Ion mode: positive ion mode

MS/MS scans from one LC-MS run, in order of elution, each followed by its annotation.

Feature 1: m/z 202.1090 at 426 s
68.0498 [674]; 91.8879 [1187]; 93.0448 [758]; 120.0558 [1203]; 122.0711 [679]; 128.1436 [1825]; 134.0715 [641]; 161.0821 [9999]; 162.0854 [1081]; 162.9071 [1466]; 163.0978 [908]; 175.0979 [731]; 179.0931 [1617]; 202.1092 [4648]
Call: Ion formula C10H12N5+; adduct and structure open.
Fragment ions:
- 202.1092 precursor
- 175.0979 C9H11N4+ loss of HCN
- 163.0978 C8H11N4+ loss of C2HN
- 161.0821 C8H9N4+ loss of C2H3N
- 134.0715 C7H8N3+ loss of C3H4N2
- 122.0711 C6H8N3+ loss of C4H4N2
- 120.0558 C6H6N3+ loss of C4H6N2
- 93.0448 C5H5N2+ loss of C5H7N3
- 68.0498 C4H6N+ loss of C6H6N4

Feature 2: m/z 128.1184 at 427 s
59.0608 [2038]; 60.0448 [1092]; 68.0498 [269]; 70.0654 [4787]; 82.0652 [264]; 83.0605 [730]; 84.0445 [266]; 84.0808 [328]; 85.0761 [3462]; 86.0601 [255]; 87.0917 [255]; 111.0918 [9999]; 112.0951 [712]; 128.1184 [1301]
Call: Ion formula C6H14N3+; adduct and structure open.
Chance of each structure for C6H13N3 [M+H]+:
- 2-(2-methyl-4,5-dihydroimidazol-1-yl)ethanamine, CC1=NCCN1CCN (0.10)
- not listed (0.90)
Fragment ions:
- 128.1184 precursor
- 111.0918 C6H11N2+ loss of NH3
- 85.0761 C4H9N2+ loss of C2H5N
- 83.0605 C4H7N2+ loss of C2H7N
- 70.0654 C4H8N+ loss of C2H6N2
- 59.0608 C2H7N2+ loss of C4H7N

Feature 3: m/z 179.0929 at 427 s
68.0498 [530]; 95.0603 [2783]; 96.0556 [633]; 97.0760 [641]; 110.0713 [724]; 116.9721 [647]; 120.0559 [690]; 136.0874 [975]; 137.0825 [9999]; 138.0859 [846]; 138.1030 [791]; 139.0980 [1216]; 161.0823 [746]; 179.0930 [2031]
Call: Ion formula C8H11N4O+; adduct and structure open.
Fragment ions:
- 179.0930 precursor
- 161.0823 C8H9N4+ loss of H2O
- 137.0825 C6H9N4+ loss of C2H2O
- 136.0874 C7H10N3+ loss of HNCO
- 120.0559 C6H6N3+ loss of C2H5NO
- 110.0713 C5H8N3+ loss of C3H3NO
- 97.0760 C5H9N2+ loss of C3H2N2O
- 96.0556 C4H6N3+ loss of C4H5NO
- 95.0603 C5H7N2+ loss of C3H4N2O
- 68.0498 C4H6N+ loss of C4H5N3O

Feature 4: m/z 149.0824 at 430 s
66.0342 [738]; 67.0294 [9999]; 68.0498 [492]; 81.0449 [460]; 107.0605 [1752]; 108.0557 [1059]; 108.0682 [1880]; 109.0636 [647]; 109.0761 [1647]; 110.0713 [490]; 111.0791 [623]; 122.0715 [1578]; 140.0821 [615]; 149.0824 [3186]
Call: Ion formula C7H9N4+; adduct and structure open.
Fragment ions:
- 149.0824 precursor
- 122.0715 C6H8N3+ loss of HCN
- 110.0713 C5H8N3+ loss of C2HN
- 109.0761 C6H9N2+ loss of CN2
- 108.0682 C6H8N2+•
- 108.0557 C5H6N3+ loss of C2H3N
- 107.0605 C6H7N2+ loss of CH2N2
- 81.0449 C4H5N2+ loss of C3H4N2
- 68.0498 C4H6N+ loss of C3H3N3
- 67.0294 C3H3N2+ loss of C4H6N2
- 66.0342 C4H4N+ loss of C3H5N3

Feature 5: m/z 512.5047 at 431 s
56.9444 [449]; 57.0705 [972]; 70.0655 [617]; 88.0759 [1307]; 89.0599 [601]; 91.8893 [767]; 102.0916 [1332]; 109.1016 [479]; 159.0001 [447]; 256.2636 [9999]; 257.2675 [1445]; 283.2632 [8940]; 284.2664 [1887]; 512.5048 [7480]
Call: Ion formula C32H66NO3+; adduct and structure open.
Chance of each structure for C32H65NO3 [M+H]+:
- 2-[dodecyl(2-hydroxyethyl)amino]ethyl hexadecanoate, CCCCCCCCCCCCCCCC(=O)OCCN(CCO)CCCCCCCCCCCC (0.11)
- not listed (0.89)
Fragment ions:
- 512.5048 precursor
- 283.2632 C18H35O2+
- 256.2636 C16H34NO+
- 109.1016 C8H13+
- 102.0916 C5H12NO+
- 88.0759 C4H10NO+
- 70.0655 C4H8N+
- 57.0705 C4H9+

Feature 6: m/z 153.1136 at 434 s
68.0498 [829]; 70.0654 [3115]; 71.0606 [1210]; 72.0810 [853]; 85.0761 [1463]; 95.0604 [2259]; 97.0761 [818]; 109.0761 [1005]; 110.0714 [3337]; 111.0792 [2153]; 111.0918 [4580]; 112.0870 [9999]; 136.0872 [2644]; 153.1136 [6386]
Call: Ion formula C7H13N4+; adduct and structure open.
Fragment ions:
- 153.1136 precursor
- 136.0872 C7H10N3+ loss of NH3
- 112.0870 C5H10N3+ loss of C2H3N
- 111.0918 C6H11N2+ loss of CH2N2
- 110.0714 C5H8N3+ loss of C2H5N
- 109.0761 C6H9N2+ loss of CH4N2
- 97.0761 C5H9N2+ loss of C2H4N2
- 95.0604 C5H7N2+ loss of C2H6N2
- 85.0761 C4H9N2+ loss of C3H4N2
- 72.0810 C4H10N+ loss of C3H3N3
- 71.0606 C3H7N2+ loss of C4H6N2
- 70.0654 C4H8N+ loss of C3H5N3
- 68.0498 C4H6N+ loss of C3H7N3

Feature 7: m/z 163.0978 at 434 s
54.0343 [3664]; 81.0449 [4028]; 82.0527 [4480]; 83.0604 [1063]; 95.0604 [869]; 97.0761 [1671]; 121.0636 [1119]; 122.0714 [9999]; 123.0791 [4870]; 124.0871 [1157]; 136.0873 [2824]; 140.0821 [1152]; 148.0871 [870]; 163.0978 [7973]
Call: Ion formula C8H11N4+; adduct and structure open.
Fragment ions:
- 163.0978 precursor
- 136.0873 C7H10N3+ loss of HCN
- 124.0871 C6H10N3+ loss of C2HN
- 123.0791 C6H9N3+•
- 122.0714 C6H8N3+ loss of C2H3N
- 121.0636 C6H7N3+•
- 97.0761 C5H9N2+ loss of C3H2N2
- 95.0604 C5H7N2+ loss of C3H4N2
- 83.0604 C4H7N2+ loss of C4H4N2
- 81.0449 C4H5N2+ loss of C4H6N2
- 54.0343 C3H4N+ loss of C5H7N3

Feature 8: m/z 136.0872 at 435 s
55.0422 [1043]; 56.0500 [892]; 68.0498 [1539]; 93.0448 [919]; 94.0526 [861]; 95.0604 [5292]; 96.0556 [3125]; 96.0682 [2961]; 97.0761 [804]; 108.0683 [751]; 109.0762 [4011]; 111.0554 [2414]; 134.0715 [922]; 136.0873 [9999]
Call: Ion formula C7H10N3+; adduct and structure open.
Fragment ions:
- 136.0873 precursor
- 109.0762 C6H9N2+ loss of HCN
- 108.0683 C6H8N2+•
- 97.0761 C5H9N2+ loss of C2HN
- 96.0556 C4H6N3+ loss of C3H4
- 95.0604 C5H7N2+ loss of C2H3N
- 94.0526 C5H6N2+•
- 93.0448 C5H5N2+ loss of C2H5N
- 68.0498 C4H6N+ loss of C3H4N2
- 56.0500 C3H6N+ loss of C4H4N2

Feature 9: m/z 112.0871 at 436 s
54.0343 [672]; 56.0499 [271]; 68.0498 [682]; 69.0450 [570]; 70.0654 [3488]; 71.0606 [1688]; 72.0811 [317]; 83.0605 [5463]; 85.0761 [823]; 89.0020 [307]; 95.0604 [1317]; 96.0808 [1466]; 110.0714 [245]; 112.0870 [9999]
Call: Ion formula C5H10N3+; adduct and structure open.
Fragment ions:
- 112.0870 precursor
- 95.0604 C5H7N2+ loss of NH3
- 85.0761 C4H9N2+ loss of HCN
- 83.0605 C4H7N2+ loss of CH3N
- 72.0811 C4H10N+ loss of CN2
- 71.0606 C3H7N2+ loss of C2H3N
- 70.0654 C4H8N+ loss of CH2N2
- 69.0450 C3H5N2+ loss of C2H5N
- 68.0498 C4H6N+ loss of CH4N2
- 56.0499 C3H6N+ loss of C2H4N2
- 54.0343 C3H4N+ loss of C2H6N2

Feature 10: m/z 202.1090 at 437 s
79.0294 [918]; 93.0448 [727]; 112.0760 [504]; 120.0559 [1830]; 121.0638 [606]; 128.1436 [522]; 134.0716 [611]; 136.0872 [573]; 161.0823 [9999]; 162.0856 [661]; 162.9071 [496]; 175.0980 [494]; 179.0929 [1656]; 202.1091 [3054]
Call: Ion formula C10H12N5+; adduct and structure open.
Fragment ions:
- 202.1091 precursor
- 175.0980 C9H11N4+ loss of HCN
- 161.0823 C8H9N4+ loss of C2H3N
- 136.0872 C7H10N3+ loss of C3H2N2
- 134.0716 C7H8N3+ loss of C3H4N2
- 120.0559 C6H6N3+ loss of C4H6N2
- 93.0448 C5H5N2+ loss of C5H7N3
- 79.0294 C4H3N2+ loss of C6H9N3

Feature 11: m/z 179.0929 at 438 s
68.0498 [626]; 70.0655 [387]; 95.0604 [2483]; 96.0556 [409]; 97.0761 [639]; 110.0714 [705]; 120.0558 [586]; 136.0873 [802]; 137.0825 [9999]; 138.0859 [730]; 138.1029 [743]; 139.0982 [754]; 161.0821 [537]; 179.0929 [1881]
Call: Ion formula C8H11N4O+; adduct and structure open.
Fragment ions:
- 179.0929 precursor
- 161.0821 C8H9N4+ loss of H2O
- 137.0825 C6H9N4+ loss of C2H2O
- 136.0873 C7H10N3+ loss of HNCO
- 120.0558 C6H6N3+ loss of C2H5NO
- 110.0714 C5H8N3+ loss of C3H3NO
- 97.0761 C5H9N2+ loss of C3H2N2O
- 96.0556 C4H6N3+ loss of C4H5NO
- 95.0604 C5H7N2+ loss of C3H4N2O
- 68.0498 C4H6N+ loss of C4H5N3O

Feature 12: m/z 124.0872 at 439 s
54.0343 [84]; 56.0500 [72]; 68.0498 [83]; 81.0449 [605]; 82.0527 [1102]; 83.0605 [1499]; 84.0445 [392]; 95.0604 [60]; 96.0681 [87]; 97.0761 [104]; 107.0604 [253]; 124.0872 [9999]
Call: Ion formula C6H10N3+; adduct and structure open.
Fragment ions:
- 124.0872 precursor
- 107.0604 C6H7N2+ loss of NH3
- 97.0761 C5H9N2+ loss of HCN
- 95.0604 C5H7N2+ loss of CH3N
- 83.0605 C4H7N2+ loss of C2H3N
- 81.0449 C4H5N2+ loss of C2H5N
- 68.0498 C4H6N+ loss of C2H4N2
- 56.0500 C3H6N+ loss of C3H4N2
- 54.0343 C3H4N+ loss of C3H6N2

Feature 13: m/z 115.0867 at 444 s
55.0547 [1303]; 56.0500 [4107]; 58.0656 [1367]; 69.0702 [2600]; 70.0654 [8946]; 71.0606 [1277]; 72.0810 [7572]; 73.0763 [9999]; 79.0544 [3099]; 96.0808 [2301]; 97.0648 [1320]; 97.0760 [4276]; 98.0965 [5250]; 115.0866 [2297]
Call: Ion C5H11N2O+, likely [M+H]+ of C5H10N2O; structure open.
Fragment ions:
- 115.0866 precursor
- 97.0760 C5H9N2+ loss of H2O
- 73.0763 C3H9N2+ loss of C2H2O
- 72.0810 C4H10N+ loss of HNCO
- 71.0606 C3H7N2+ loss of C2H4O
- 70.0654 C4H8N+ loss of CH3NO
- 58.0656 C3H8N+ loss of C2H3NO
- 56.0500 C3H6N+ loss of C2H5NO
- 55.0547 C4H7+ loss of CH4N2O

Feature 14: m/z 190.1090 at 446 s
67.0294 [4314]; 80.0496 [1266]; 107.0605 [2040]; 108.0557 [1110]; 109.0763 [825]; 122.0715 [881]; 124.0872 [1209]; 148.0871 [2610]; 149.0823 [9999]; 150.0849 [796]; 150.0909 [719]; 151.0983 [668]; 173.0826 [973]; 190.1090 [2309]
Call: Ion formula C9H12N5+; adduct and structure open.
Fragment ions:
- 190.1090 precursor
- 173.0826 C9H9N4+ loss of NH3
- 151.0983 C7H11N4+ loss of C2HN
- 149.0823 C7H9N4+ loss of C2H3N
- 148.0871 C8H10N3+ loss of CH2N2
- 124.0872 C6H10N3+ loss of C3H2N2
- 122.0715 C6H8N3+ loss of C3H4N2
- 109.0763 C6H9N2+ loss of C3H3N3
- 108.0557 C5H6N3+ loss of C4H6N2
- 107.0605 C6H7N2+ loss of C3H5N3
- 80.0496 C5H6N+ loss of C4H6N4
- 67.0294 C3H3N2+ loss of C6H9N3

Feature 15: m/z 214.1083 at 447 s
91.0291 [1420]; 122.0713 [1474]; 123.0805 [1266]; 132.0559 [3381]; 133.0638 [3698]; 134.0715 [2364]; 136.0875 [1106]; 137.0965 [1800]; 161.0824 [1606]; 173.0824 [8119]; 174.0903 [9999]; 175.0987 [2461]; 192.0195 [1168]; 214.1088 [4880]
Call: Ion formula C11H12N5+; adduct and structure open.
Fragment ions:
- 214.1088 precursor
- 175.0987 C9H11N4+ loss of C2HN
- 174.0903 C9H10N4+•
- 173.0824 C9H9N4+ loss of C2H3N
- 161.0824 C8H9N4+ loss of C3H3N
- 136.0875 C7H10N3+ loss of C4H2N2
- 134.0715 C7H8N3+ loss of C4H4N2
- 133.0638 C7H7N3+•
- 132.0559 C7H6N3+ loss of C4H6N2
- 122.0713 C6H8N3+ loss of C5H4N2
- 91.0291 C5H3N2+ loss of C6H9N3

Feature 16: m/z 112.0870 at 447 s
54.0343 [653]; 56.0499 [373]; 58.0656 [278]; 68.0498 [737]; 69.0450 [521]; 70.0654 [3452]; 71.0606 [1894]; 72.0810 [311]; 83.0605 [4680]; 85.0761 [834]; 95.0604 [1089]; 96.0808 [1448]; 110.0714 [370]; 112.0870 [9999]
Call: Ion formula C5H10N3+; adduct and structure open.
Fragment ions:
- 112.0870 precursor
- 95.0604 C5H7N2+ loss of NH3
- 85.0761 C4H9N2+ loss of HCN
- 83.0605 C4H7N2+ loss of CH3N
- 72.0810 C4H10N+ loss of CN2
- 71.0606 C3H7N2+ loss of C2H3N
- 70.0654 C4H8N+ loss of CH2N2
- 69.0450 C3H5N2+ loss of C2H5N
- 68.0498 C4H6N+ loss of CH4N2
- 58.0656 C3H8N+ loss of C2H2N2
- 56.0499 C3H6N+ loss of C2H4N2
- 54.0343 C3H4N+ loss of C2H6N2

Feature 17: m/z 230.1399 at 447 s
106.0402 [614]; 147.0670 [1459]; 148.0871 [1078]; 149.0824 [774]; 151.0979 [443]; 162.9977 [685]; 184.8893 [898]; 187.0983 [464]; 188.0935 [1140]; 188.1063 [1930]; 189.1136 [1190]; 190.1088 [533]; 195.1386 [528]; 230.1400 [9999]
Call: Ion formula probably C12H16N5+.
Fragment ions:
- 230.1400 precursor
- 189.1136 C10H13N4+ loss of C2H3N
- 188.1063 C10H12N4+•
- 188.0935 C9H10N5+ loss of C3H6
- 187.0983 C10H11N4+ loss of C2H5N
- 151.0979 C7H11N4+ loss of C5H5N
- 149.0824 C7H9N4+ loss of C5H7N
- 148.0871 C8H10N3+ loss of C4H6N2
- 147.0670 C7H7N4+ loss of C5H9N
- 106.0402 C5H4N3+ loss of C7H12N2

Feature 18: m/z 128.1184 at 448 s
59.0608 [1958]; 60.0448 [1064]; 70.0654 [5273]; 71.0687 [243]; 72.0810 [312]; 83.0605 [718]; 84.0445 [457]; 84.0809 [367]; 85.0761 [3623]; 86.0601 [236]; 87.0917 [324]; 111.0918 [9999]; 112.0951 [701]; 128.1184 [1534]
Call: Ion formula C6H14N3+; adduct and structure open.
Chance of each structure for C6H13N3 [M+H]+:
- 2-(2-methyl-4,5-dihydroimidazol-1-yl)ethanamine, CC1=NCCN1CCN (0.10)
- not listed (0.90)
Fragment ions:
- 128.1184 precursor
- 111.0918 C6H11N2+ loss of NH3
- 85.0761 C4H9N2+ loss of C2H5N
- 83.0605 C4H7N2+ loss of C2H7N
- 70.0654 C4H8N+ loss of C2H6N2
- 59.0608 C2H7N2+ loss of C4H7N

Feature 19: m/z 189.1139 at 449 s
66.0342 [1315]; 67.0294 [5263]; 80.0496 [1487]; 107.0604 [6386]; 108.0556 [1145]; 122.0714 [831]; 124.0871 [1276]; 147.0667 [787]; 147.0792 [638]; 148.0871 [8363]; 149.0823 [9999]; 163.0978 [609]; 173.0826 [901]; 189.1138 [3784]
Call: Ion formula probably C10H13N4+.
Fragment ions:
- 189.1138 precursor
- 173.0826 C9H9N4+ loss of CH4
- 163.0978 C8H11N4+ loss of C2H2
- 149.0823 C7H9N4+ loss of C3H4
- 148.0871 C8H10N3+ loss of C2H3N
- 147.0667 C7H7N4+ loss of C3H6
- 124.0871 C6H10N3+ loss of C4H3N
- 122.0714 C6H8N3+ loss of C4H5N
- 108.0556 C5H6N3+ loss of C5H7N
- 107.0604 C6H7N2+ loss of C4H6N2
- 80.0496 C5H6N+ loss of C5H7N3
- 67.0294 C3H3N2+ loss of C7H10N2
- 66.0342 C4H4N+ loss of C6H9N3

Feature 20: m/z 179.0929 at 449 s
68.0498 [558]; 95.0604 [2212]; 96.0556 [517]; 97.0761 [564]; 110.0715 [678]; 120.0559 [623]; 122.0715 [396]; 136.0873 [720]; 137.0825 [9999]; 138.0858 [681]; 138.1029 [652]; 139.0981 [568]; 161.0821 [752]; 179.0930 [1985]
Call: Ion formula C8H11N4O+; adduct and structure open.
Fragment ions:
- 179.0930 precursor
- 161.0821 C8H9N4+ loss of H2O
- 137.0825 C6H9N4+ loss of C2H2O
- 136.0873 C7H10N3+ loss of HNCO
- 120.0559 C6H6N3+ loss of C2H5NO
- 110.0715 C5H8N3+ loss of C3H3NO
- 97.0761 C5H9N2+ loss of C3H2N2O
- 96.0556 C4H6N3+ loss of C4H5NO
- 95.0604 C5H7N2+ loss of C3H4N2O
- 68.0498 C4H6N+ loss of C4H5N3O

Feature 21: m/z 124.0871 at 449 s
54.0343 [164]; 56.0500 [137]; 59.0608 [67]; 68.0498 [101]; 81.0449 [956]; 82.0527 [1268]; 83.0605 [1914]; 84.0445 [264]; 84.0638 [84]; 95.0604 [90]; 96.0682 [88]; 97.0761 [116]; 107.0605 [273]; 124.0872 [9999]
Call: Ion formula C6H10N3+; adduct and structure open.
Fragment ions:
- 124.0872 precursor
- 107.0605 C6H7N2+ loss of NH3
- 97.0761 C5H9N2+ loss of HCN
- 95.0604 C5H7N2+ loss of CH3N
- 83.0605 C4H7N2+ loss of C2H3N
- 81.0449 C4H5N2+ loss of C2H5N
- 68.0498 C4H6N+ loss of C2H4N2
- 56.0500 C3H6N+ loss of C3H4N2
- 54.0343 C3H4N+ loss of C3H6N2

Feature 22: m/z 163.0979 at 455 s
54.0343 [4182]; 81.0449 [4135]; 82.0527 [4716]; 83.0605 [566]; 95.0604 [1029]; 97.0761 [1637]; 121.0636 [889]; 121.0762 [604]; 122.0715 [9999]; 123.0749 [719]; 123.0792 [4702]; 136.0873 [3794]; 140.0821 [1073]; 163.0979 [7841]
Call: Ion formula C8H11N4+; adduct and structure open.
Fragment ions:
- 163.0979 precursor
- 136.0873 C7H10N3+ loss of HCN
- 123.0792 C6H9N3+•
- 122.0715 C6H8N3+ loss of C2H3N
- 121.0762 C7H9N2+ loss of CH2N2
- 97.0761 C5H9N2+ loss of C3H2N2
- 95.0604 C5H7N2+ loss of C3H4N2
- 83.0605 C4H7N2+ loss of C4H4N2
- 81.0449 C4H5N2+ loss of C4H6N2
- 54.0343 C3H4N+ loss of C5H7N3

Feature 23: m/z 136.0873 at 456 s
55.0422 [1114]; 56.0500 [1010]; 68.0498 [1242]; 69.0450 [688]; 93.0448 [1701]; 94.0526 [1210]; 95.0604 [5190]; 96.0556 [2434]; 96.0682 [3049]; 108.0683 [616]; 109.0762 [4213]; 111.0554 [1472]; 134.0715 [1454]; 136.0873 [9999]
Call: Ion formula C7H10N3+; adduct and structure open.
Fragment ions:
- 136.0873 precursor
- 109.0762 C6H9N2+ loss of HCN
- 108.0683 C6H8N2+•
- 96.0556 C4H6N3+ loss of C3H4
- 95.0604 C5H7N2+ loss of C2H3N
- 94.0526 C5H6N2+•
- 93.0448 C5H5N2+ loss of C2H5N
- 69.0450 C3H5N2+ loss of C4H5N
- 68.0498 C4H6N+ loss of C3H4N2
- 56.0500 C3H6N+ loss of C4H4N2

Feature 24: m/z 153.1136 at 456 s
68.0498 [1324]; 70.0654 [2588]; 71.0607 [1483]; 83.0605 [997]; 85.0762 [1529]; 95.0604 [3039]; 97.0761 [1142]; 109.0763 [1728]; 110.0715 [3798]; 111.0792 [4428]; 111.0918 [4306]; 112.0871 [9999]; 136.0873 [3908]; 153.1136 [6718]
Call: Ion formula C7H13N4+; adduct and structure open.
Fragment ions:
- 153.1136 precursor
- 136.0873 C7H10N3+ loss of NH3
- 112.0871 C5H10N3+ loss of C2H3N
- 111.0918 C6H11N2+ loss of CH2N2
- 110.0715 C5H8N3+ loss of C2H5N
- 109.0763 C6H9N2+ loss of CH4N2
- 97.0761 C5H9N2+ loss of C2H4N2
- 95.0604 C5H7N2+ loss of C2H6N2
- 85.0762 C4H9N2+ loss of C3H4N2
- 83.0605 C4H7N2+ loss of C3H6N2
- 71.0607 C3H7N2+ loss of C4H6N2
- 70.0654 C4H8N+ loss of C3H5N3
- 68.0498 C4H6N+ loss of C3H7N3

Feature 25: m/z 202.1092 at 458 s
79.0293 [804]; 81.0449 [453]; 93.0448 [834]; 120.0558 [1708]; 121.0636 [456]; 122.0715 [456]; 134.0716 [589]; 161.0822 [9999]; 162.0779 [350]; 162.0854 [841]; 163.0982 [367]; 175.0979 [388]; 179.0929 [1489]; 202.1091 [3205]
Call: Ion formula C10H12N5+; adduct and structure open.
Fragment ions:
- 202.1091 precursor
- 161.0822 C8H9N4+ loss of C2H3N
- 134.0716 C7H8N3+ loss of C3H4N2
- 122.0715 C6H8N3+ loss of C4H4N2
- 120.0558 C6H6N3+ loss of C4H6N2
- 93.0448 C5H5N2+ loss of C5H7N3
- 81.0449 C4H5N2+ loss of C6H7N3
- 79.0293 C4H3N2+ loss of C6H9N3

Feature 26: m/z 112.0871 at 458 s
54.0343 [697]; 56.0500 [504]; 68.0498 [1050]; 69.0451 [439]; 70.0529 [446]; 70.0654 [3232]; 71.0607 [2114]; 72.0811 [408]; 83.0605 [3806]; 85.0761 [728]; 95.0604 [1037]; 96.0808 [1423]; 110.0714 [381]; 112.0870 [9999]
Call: Ion formula C5H10N3+; adduct and structure open.
Fragment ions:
- 112.0870 precursor
- 95.0604 C5H7N2+ loss of NH3
- 85.0761 C4H9N2+ loss of HCN
- 83.0605 C4H7N2+ loss of CH3N
- 72.0811 C4H10N+ loss of CN2
- 71.0607 C3H7N2+ loss of C2H3N
- 70.0654 C4H8N+ loss of CH2N2
- 69.0451 C3H5N2+ loss of C2H5N
- 68.0498 C4H6N+ loss of CH4N2
- 56.0500 C3H6N+ loss of C2H4N2
- 54.0343 C3H4N+ loss of C2H6N2

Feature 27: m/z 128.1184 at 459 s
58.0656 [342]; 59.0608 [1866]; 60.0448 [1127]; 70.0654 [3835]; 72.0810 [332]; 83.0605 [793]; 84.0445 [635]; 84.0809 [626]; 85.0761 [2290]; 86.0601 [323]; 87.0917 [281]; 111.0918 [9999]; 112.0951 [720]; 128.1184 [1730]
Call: Ion formula C6H14N3+; adduct and structure open.
Chance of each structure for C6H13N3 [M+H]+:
- 2-(2-methyl-4,5-dihydroimidazol-1-yl)ethanamine, CC1=NCCN1CCN (0.10)
- not listed (0.90)
Fragment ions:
- 128.1184 precursor
- 111.0918 C6H11N2+ loss of NH3
- 85.0761 C4H9N2+ loss of C2H5N
- 84.0809 C5H10N+ loss of CH4N2
- 83.0605 C4H7N2+ loss of C2H7N
- 70.0654 C4H8N+ loss of C2H6N2
- 59.0608 C2H7N2+ loss of C4H7N

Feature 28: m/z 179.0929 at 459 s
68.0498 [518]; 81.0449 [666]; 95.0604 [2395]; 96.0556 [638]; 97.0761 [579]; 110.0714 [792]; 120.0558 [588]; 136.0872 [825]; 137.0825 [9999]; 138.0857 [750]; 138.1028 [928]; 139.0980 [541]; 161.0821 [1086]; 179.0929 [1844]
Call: Ion formula C8H11N4O+; adduct and structure open.
Fragment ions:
- 179.0929 precursor
- 161.0821 C8H9N4+ loss of H2O
- 137.0825 C6H9N4+ loss of C2H2O
- 136.0872 C7H10N3+ loss of HNCO
- 120.0558 C6H6N3+ loss of C2H5NO
- 110.0714 C5H8N3+ loss of C3H3NO
- 97.0761 C5H9N2+ loss of C3H2N2O
- 96.0556 C4H6N3+ loss of C4H5NO
- 95.0604 C5H7N2+ loss of C3H4N2O
- 81.0449 C4H5N2+ loss of C4H6N2O
- 68.0498 C4H6N+ loss of C4H5N3O

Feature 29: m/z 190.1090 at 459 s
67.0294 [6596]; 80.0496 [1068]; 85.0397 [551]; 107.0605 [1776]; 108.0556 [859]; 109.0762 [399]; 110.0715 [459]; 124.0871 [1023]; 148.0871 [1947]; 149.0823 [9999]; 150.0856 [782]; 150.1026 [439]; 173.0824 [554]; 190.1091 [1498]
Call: Ion formula C9H12N5+; adduct and structure open.
Fragment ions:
- 190.1091 precursor
- 173.0824 C9H9N4+ loss of NH3
- 150.1026 C8H12N3+ loss of CN2
- 149.0823 C7H9N4+ loss of C2H3N
- 148.0871 C8H10N3+ loss of CH2N2
- 124.0871 C6H10N3+ loss of C3H2N2
- 110.0715 C5H8N3+ loss of C4H4N2
- 108.0556 C5H6N3+ loss of C4H6N2
- 107.0605 C6H7N2+ loss of C3H5N3
- 80.0496 C5H6N+ loss of C4H6N4
- 67.0294 C3H3N2+ loss of C6H9N3

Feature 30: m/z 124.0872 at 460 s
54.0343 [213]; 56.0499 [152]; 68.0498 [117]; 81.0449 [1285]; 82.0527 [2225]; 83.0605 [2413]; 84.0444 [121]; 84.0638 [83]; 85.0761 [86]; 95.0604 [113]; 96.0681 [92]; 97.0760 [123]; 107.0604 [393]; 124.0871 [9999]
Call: Ion formula C6H10N3+; adduct and structure open.
Fragment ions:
- 124.0871 precursor
- 107.0604 C6H7N2+ loss of NH3
- 97.0760 C5H9N2+ loss of HCN
- 95.0604 C5H7N2+ loss of CH3N
- 83.0605 C4H7N2+ loss of C2H3N
- 81.0449 C4H5N2+ loss of C2H5N
- 68.0498 C4H6N+ loss of C2H4N2
- 56.0499 C3H6N+ loss of C3H4N2
- 54.0343 C3H4N+ loss of C3H6N2
